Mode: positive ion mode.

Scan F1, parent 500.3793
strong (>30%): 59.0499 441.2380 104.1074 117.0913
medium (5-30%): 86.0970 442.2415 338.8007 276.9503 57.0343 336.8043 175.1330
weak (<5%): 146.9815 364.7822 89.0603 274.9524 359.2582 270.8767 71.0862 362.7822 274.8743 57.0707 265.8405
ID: The ion is C24H54NO9+. Class: Organooxygen compounds. (p = 0.94). Retention time: 18.9 min.
Fragment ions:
  175.1330 = C9H19O3+
  117.0913 = C6H13O2+
  59.0499 = C3H7O+
  57.0343 = C3H5O+

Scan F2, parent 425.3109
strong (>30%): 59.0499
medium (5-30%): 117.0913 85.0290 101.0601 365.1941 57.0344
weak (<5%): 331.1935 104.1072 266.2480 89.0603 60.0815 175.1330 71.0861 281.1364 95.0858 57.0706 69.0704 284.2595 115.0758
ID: [M+H]+ of C21H44O8: PPG (7), CC(O)COC(C)COC(C)COC(C)COC(C)COC(C)COC(C)CO, or an isomer much like it. (p = 0.93). Retention time: 18.5 min.
Fragment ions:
  117.0913 = C6H13O2+
  101.0601 = C5H9O2+
  85.0290 = C4H5O2+
  59.0499 = C3H7O+
  57.0344 = C3H5O+
Possible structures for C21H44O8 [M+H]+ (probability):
  0.33 PPG (7), CC(O)COC(C)COC(C)COC(C)COC(C)COC(C)COC(C)CO
  0.03 CC(O)COCC(C)OCC(C)OCC(C)OCC(C)OCC(C)OCC(C)O
  0.64 other

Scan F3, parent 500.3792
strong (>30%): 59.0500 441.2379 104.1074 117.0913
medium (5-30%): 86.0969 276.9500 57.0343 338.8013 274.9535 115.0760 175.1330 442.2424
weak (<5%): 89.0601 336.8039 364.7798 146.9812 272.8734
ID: The ion is C24H54NO9+. (p = 0.98). Retention time: 18.8 min.
Fragment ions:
  175.1330 = C9H19O3+
  117.0913 = C6H13O2+
  115.0760 = C6H11O2+
  59.0500 = C3H7O+
  57.0343 = C3H5O+

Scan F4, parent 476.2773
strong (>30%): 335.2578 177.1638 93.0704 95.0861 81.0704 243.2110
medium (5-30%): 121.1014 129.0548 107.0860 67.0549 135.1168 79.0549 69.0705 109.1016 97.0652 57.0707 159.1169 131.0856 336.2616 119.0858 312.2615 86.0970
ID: LPE 18:3, C23H42NO7P, [M+H]+; lysophosphatidylethanolamine by its class-specific fragments. The chain is known only by its carbons and double bonds. Retention time: 18.6 min.
Fragment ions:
  243.2110 = C18H27+
  177.1638 = C13H21+
  159.1169 = C12H15+
  135.1168 = C10H15+
  131.0856 = C10H11+
  129.0548 = C6H9O3+
  121.1014 = C9H13+
  119.0858 = C9H11+
  109.1016 = C8H13+
  107.0860 = C8H11+
  97.0652 = C6H9O+
  95.0861 = C7H11+
  93.0704 = C7H9+
  81.0704 = C6H9+
  79.0549 = C6H7+
  69.0705 = C5H9+
  67.0549 = C5H7+
  57.0707 = C4H9+

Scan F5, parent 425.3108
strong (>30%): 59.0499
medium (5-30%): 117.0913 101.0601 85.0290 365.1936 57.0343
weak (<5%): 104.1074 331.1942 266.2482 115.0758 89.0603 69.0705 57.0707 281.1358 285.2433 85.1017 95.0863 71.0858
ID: [M+H]+ of C21H44O8: PPG (7), CC(O)COC(C)COC(C)COC(C)COC(C)COC(C)COC(C)CO, or an isomer much like it. (p = 0.93). Retention time: 18.6 min.
Fragment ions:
  117.0913 = C6H13O2+
  101.0601 = C5H9O2+
  85.0290 = C4H5O2+
  59.0499 = C3H7O+
  57.0343 = C3H5O+
Possible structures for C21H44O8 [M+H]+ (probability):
  0.33 PPG (7), CC(O)COC(C)COC(C)COC(C)COC(C)COC(C)COC(C)CO
  0.03 CC(O)COCC(C)OCC(C)OCC(C)OCC(C)OCC(C)OCC(C)O
  0.64 other

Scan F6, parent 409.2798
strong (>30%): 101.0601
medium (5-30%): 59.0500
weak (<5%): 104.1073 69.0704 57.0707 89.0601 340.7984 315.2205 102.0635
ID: The ion is C20H41O8+. (p = 0.92). Retention time: 19.0 min.
Fragment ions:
  101.0601 = C5H9O2+
  59.0500 = C3H7O+
Possible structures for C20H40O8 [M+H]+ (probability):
  0.11 CC(=O)OCC(C)OCC(C)OCC(C)OCC(C)OCC(C)OCC(C)O (in silico)
  0.08 CC(=O)OC(C)COC(C)COC(C)COC(C)COC(C)COC(C)CO (in silico)
  0.81 other

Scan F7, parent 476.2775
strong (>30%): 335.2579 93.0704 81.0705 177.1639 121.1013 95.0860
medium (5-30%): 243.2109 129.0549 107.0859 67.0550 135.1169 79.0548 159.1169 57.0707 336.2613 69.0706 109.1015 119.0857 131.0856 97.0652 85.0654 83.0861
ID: LPE 18:3, C23H42NO7P, [M+H]+; lysophosphatidylethanolamine by its class-specific fragments. Retention time: 18.7 min.
Fragment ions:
  243.2109 = C18H27+
  177.1639 = C13H21+
  159.1169 = C12H15+
  135.1169 = C10H15+
  131.0856 = C10H11+
  129.0549 = C6H9O3+
  121.1013 = C9H13+
  119.0857 = C9H11+
  109.1015 = C8H13+
  107.0859 = C8H11+
  97.0652 = C6H9O+
  95.0860 = C7H11+
  93.0704 = C7H9+
  85.0654 = C5H9O+
  83.0861 = C6H11+
  81.0705 = C6H9+
  79.0548 = C6H7+
  69.0706 = C5H9+
  67.0550 = C5H7+
  57.0707 = C4H9+

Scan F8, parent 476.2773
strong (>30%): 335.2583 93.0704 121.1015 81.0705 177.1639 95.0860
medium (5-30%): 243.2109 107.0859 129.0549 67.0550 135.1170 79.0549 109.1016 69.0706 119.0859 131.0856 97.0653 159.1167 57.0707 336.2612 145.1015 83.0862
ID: LPE 18:3, C23H42NO7P, [M+H]+; lysophosphatidylethanolamine by its class-specific fragments. Retention time: 18.9 min.
Fragment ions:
  335.2583 = C21H35O3+ loss of C2H8NO4P
  243.2109 = C18H27+
  177.1639 = C13H21+
  159.1167 = C12H15+
  145.1015 = C11H13+
  135.1170 = C10H15+
  131.0856 = C10H11+
  129.0549 = C6H9O3+
  121.1015 = C9H13+
  119.0859 = C9H11+
  109.1016 = C8H13+
  107.0859 = C8H11+
  97.0653 = C6H9O+
  95.0860 = C7H11+
  93.0704 = C7H9+
  83.0862 = C6H11+
  81.0705 = C6H9+
  79.0549 = C6H7+
  69.0706 = C5H9+
  67.0550 = C5H7+
  57.0707 = C4H9+

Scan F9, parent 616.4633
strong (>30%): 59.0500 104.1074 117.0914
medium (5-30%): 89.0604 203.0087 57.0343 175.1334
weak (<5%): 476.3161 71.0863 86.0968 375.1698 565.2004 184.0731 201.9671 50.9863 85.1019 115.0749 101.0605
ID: The ion is C30H66NO11+. (p = 0.99). Retention time: 18.7 min.
Fragment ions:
  175.1334 = C9H19O3+
  117.0914 = C6H13O2+
  89.0604 = C4H9O2+
  71.0863 = C5H11+
  59.0500 = C3H7O+
  57.0343 = C3H5O+

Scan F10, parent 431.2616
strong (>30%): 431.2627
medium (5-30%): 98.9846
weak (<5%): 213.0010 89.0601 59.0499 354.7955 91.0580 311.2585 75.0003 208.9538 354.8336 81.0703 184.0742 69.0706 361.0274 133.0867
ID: The ion is C20H40NaO8+. This ion alone may not settle the call. (p = 0.91). Retention time: 19.0 min.
Fragment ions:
  431.2627 = C20H40NaO8+ precursor
  311.2585 = C19H35O3+ loss of CH5NaO5
  133.0867 = C6H13O3+
  89.0601 = C4H9O2+
  81.0703 = C6H9+
  69.0706 = C5H9+
  59.0499 = C3H7O+

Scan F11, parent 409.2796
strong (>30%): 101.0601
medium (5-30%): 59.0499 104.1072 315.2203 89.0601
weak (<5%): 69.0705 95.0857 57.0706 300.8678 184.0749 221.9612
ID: The ion is C20H41O8+. (p = 0.92). Retention time: 18.5 min.
Fragment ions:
  101.0601 = C5H9O2+
  89.0601 = C4H9O2+
  59.0499 = C3H7O+
Possible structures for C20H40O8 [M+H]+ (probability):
  0.11 CC(=O)OCC(C)OCC(C)OCC(C)OCC(C)OCC(C)OCC(C)O (in silico)
  0.08 CC(=O)OC(C)COC(C)COC(C)COC(C)COC(C)COC(C)CO (in silico)
  0.81 other

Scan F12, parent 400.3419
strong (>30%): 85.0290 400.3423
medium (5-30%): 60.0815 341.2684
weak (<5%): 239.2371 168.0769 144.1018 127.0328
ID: The ion is C23H46NO4+. (p = 1.00). Retention time: 18.7 min.
Fragment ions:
  400.3423 = C23H46NO4+ precursor
  85.0290 = C4H5O2+
  60.0815 = C3H10N+

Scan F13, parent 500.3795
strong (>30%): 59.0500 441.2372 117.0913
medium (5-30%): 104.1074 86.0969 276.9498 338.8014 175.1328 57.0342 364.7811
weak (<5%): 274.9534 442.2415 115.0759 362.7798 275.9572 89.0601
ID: The ion is C24H54NO9+. (p = 0.94). Retention time: 18.7 min.
Fragment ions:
  175.1328 = C9H19O3+
  117.0913 = C6H13O2+
  59.0500 = C3H7O+
  57.0342 = C3H5O+

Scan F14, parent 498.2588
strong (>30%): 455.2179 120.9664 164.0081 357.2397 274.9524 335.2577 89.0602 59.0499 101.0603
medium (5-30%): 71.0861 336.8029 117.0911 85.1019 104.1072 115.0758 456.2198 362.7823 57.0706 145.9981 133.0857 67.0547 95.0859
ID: The ion is C23H42NNaO7P+. (p = 0.97). Retention time: 19.0 min.
Fragment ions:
  455.2179 = C21H37NaO7P+ loss of C2H5N
  335.2577 = C19H36NaO3+ loss of C4H6NO4P
  164.0081 = C2H8NNaO4P+
  145.9981 = C2H6NNaO3P+
  133.0857 = C6H13O3+
  117.0911 = C6H13O2+
  115.0758 = C6H11O2+
  104.1072 = C5H14NO+
  101.0603 = C5H9O2+
  95.0859 = C7H11+
  89.0602 = C4H9O2+
  85.1019 = C6H13+
  71.0861 = C5H11+
  67.0547 = C5H7+
  59.0499 = C3H7O+
  57.0706 = C4H9+

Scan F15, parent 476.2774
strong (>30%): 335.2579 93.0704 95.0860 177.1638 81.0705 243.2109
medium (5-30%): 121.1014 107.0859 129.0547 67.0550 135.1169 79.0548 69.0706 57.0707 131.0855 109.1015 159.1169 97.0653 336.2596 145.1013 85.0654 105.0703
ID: Level 3: LPE 18:3 | C23H42NO7P | [M+H]+. Retention time: 18.8 min.
Fragment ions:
  243.2109 = C18H27+
  177.1638 = C13H21+
  159.1169 = C12H15+
  145.1013 = C11H13+
  135.1169 = C10H15+
  131.0855 = C10H11+
  129.0547 = C6H9O3+
  121.1014 = C9H13+
  109.1015 = C8H13+
  107.0859 = C8H11+
  105.0703 = C8H9+
  97.0653 = C6H9O+
  95.0860 = C7H11+
  93.0704 = C7H9+
  85.0654 = C5H9O+
  81.0705 = C6H9+
  79.0548 = C6H7+
  69.0706 = C5H9+
  67.0550 = C5H7+
  57.0707 = C4H9+

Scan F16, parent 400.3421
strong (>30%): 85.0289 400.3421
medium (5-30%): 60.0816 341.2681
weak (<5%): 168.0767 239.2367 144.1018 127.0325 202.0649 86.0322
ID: The ion is C23H46NO4+. (p = 1.00). Retention time: 18.8 min.
Fragment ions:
  400.3421 = C23H46NO4+ precursor
  85.0289 = C4H5O2+
  60.0816 = C3H10N+

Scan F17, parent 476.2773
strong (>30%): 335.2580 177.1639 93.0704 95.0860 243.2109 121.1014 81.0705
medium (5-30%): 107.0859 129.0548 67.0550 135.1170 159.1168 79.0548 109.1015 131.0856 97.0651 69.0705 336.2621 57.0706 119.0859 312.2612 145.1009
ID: Level 3: LPE 18:3 | C23H42NO7P | [M+H]+. Retention time: 19.0 min.
Fragment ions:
  243.2109 = C18H27+
  177.1639 = C13H21+
  159.1168 = C12H15+
  145.1009 = C11H13+
  135.1170 = C10H15+
  131.0856 = C10H11+
  129.0548 = C6H9O3+
  121.1014 = C9H13+
  119.0859 = C9H11+
  109.1015 = C8H13+
  107.0859 = C8H11+
  97.0651 = C6H9O+
  95.0860 = C7H11+
  93.0704 = C7H9+
  81.0705 = C6H9+
  79.0548 = C6H7+
  69.0705 = C5H9+
  67.0550 = C5H7+
  57.0706 = C4H9+

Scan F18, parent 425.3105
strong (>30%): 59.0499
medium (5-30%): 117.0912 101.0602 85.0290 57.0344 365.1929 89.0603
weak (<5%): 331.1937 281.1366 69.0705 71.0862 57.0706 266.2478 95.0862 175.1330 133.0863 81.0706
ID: [M+H]+ of C21H44O8: PPG (7), CC(O)COC(C)COC(C)COC(C)COC(C)COC(C)COC(C)CO, or an isomer much like it. (p = 0.93). Retention time: 18.8 min.
Fragment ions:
  117.0912 = C6H13O2+
  101.0602 = C5H9O2+
  89.0603 = C4H9O2+
  85.0290 = C4H5O2+
  59.0499 = C3H7O+
  57.0344 = C3H5O+
Possible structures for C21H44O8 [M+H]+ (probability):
  0.33 PPG (7), CC(O)COC(C)COC(C)COC(C)COC(C)COC(C)COC(C)CO
  0.03 CC(O)COCC(C)OCC(C)OCC(C)OCC(C)OCC(C)OCC(C)O
  0.64 other

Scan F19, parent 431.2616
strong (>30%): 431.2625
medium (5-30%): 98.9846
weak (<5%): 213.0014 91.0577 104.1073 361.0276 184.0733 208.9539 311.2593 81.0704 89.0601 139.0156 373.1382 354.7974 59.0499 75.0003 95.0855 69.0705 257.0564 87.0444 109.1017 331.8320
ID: The ion is C20H40NaO8+. This ion alone may not settle the call. (p = 0.91). Retention time: 18.5 min.
Fragment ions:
  431.2625 = C20H40NaO8+ precursor
  311.2593 = C19H35O3+ loss of CH5NaO5
  184.0733 = C9H12O4+•
  89.0601 = C4H9O2+
  81.0704 = C6H9+

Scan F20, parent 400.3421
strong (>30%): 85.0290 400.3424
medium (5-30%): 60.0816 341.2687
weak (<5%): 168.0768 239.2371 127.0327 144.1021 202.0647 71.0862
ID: The ion is C23H46NO4+. (p = 1.00). Retention time: 18.7 min.
Fragment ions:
  400.3424 = C23H46NO4+ precursor
  341.2687 = C20H37O4+ loss of C3H9N
  239.2371 = C16H31O+ loss of C7H15NO3
  85.0290 = C4H5O2+
  60.0816 = C3H10N+

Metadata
Sample origin: Bathymodiolus childressi
Acquired on: Q Exactive
Preparation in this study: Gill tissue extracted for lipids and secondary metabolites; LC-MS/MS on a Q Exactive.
Material: gill tissue
Dataset: Bathymodiolus comp
MassIVE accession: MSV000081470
